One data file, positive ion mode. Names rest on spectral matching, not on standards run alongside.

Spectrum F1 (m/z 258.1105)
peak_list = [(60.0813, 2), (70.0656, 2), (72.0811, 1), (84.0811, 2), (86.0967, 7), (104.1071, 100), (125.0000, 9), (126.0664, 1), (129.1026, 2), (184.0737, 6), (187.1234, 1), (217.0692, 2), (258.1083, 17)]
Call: [M]+, C8H21NO6P, C[N+](C)(C)CCOP(=O)(O)OCC(O)CO, Glycero-3-phosphocholine [level 2]. Compound class: Glycerophospholipids. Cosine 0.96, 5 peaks. Elutes at 0.7 min.
Fragment ions: 60.0813 = C3H10N+ | 86.0967 = C5H12N+ | 104.1071 = C5H14NO+ | 125.0000 = C2H6O4P+ | 184.0737 = C5H15NO4P+ loss of C3H6O2 | 258.1083 = C8H21NO6P+ precursor

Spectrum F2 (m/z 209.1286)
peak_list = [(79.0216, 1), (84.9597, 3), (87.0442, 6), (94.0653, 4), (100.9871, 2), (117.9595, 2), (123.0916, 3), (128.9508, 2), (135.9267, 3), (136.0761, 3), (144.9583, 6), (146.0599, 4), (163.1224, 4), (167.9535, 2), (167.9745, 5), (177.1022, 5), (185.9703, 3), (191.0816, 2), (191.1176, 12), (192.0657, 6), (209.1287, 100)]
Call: The ion is C11H17N2O2+. Elutes at 0.7 min.
Fragment ions: 87.0442 = C4H7O2+ | 94.0653 = C6H8N+ | 123.0916 = C7H11N2+ loss of C4H6O2 | 136.0761 = C8H10NO+ loss of C3H7NO | 146.0599 = C9H8NO+ loss of C2H9NO | 163.1224 = C10H15N2+ loss of CH2O2 | 177.1022 = C10H13N2O+ loss of CH4O | 191.1176 = C11H15N2O+ loss of H2O | 209.1287 = C11H17N2O2+ precursor

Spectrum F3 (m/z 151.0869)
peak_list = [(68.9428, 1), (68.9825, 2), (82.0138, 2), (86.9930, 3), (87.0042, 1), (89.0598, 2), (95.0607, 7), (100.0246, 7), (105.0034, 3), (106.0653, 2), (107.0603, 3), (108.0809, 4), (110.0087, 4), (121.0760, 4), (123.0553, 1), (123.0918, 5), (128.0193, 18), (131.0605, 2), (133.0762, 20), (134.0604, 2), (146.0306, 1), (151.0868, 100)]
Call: The ion is C8H11N2O+. Elutes at 1.2 min.
Fragment ions: 95.0607 = C5H7N2+ loss of C3H4O | 106.0653 = C7H8N+ loss of CH3NO | 107.0603 = C6H7N2+ loss of C2H4O | 108.0809 = C7H10N+ loss of HNCO | 121.0760 = C7H9N2+ loss of CH2O | 123.0553 = C6H7N2O+ loss of C2H4 | 123.0918 = C7H11N2+ loss of CO | 133.0762 = C8H9N2+ loss of H2O | 134.0604 = C8H8NO+ loss of NH3 | 151.0868 = C8H11N2O+ precursor

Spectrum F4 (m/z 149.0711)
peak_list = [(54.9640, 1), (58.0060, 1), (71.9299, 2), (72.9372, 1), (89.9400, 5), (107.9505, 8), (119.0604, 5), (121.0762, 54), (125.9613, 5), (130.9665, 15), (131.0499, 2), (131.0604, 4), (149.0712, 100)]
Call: The ion is C8H9N2O+. Elutes at 1.4 min.
Fragment ions: 119.0604 = C7H7N2+ loss of CH2O | 121.0762 = C7H9N2+ loss of CO | 131.0604 = C8H7N2+ loss of H2O | 149.0712 = C8H9N2O+ precursor

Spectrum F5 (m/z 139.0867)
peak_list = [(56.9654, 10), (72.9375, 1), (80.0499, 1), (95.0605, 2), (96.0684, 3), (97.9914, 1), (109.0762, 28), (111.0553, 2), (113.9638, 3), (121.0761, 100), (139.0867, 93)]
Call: Likely formula C7H10N2O ([M+H]+, ion C7H11N2O+). Elutes at 1.4 min.
Chance of each structure for C7H10N2O [M+H]+: 2-(3-methylpyrazin-2-yl)ethanol, Cc1nccnc1CCO, p=30% | 2-(6-methylpyrazin-2-yl)ethanol, Cc1cncc(CCO)n1, p=21% | 2-(5-methylpyrazin-2-yl)ethanol, Cc1cnc(CCO)cn1, p=5% | 3-(2-methyl-1H-imidazol-5-yl)prop-2-en-1-ol, Cc1ncc(C=CCO)[nH]1, p=3% | something else, p=41%
Fragment ions: 109.0762 = C6H9N2+ loss of CH2O | 121.0761 = C7H9N2+ loss of H2O | 139.0867 = C7H11N2O+ precursor

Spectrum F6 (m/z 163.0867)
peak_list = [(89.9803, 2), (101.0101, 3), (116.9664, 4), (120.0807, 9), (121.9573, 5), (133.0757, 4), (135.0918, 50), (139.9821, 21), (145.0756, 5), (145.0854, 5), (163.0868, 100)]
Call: The ion is C9H11N2O+. Elutes at 1.5 min.
Fragment ions: 120.0807 = C8H10N+ loss of HNCO | 133.0757 = C8H9N2+ loss of CH2O | 135.0918 = C8H11N2+ loss of CO | 145.0756 = C9H9N2+ loss of H2O | 163.0868 = C9H11N2O+ precursor

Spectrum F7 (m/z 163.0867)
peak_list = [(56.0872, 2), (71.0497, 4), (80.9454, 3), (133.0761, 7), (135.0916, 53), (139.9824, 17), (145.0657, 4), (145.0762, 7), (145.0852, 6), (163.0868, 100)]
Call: The ion is C9H11N2O+. Elutes at 1.8 min.
Fragment ions: 71.0497 = C4H7O+ loss of C5H4N2 | 133.0761 = C8H9N2+ loss of CH2O | 135.0916 = C8H11N2+ loss of CO | 145.0762 = C9H9N2+ loss of H2O | 163.0868 = C9H11N2O+ precursor

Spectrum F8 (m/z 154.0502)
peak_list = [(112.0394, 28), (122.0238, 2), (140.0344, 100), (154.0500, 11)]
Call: Likely formula C7H7NO3 ([M+H]+, ion C7H8NO3+). Class: Pyridines and derivatives. Elutes at 2.8 min.
Chance of each structure for C7H7NO3 [M+H]+: methyl 3-hydroxypyridine-2-carboxylate, COC(=O)c1ncccc1O, p=9% | methyl 5-hydroxypyridine-2-carboxylate, COC(=O)c1ccc(O)cn1, p=3% | something else, p=88%
Fragment ions: 112.0394 = C5H6NO2+ loss of C2H2O | 140.0344 = C6H6NO3+ loss of CH2 | 154.0500 = C7H8NO3+ precursor

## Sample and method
Mass spectrometer: Q Exactive
Method: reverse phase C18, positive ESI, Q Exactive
Material: Fries
Extract: methanol-water 4:1
Project: Burger ingredients common human diet
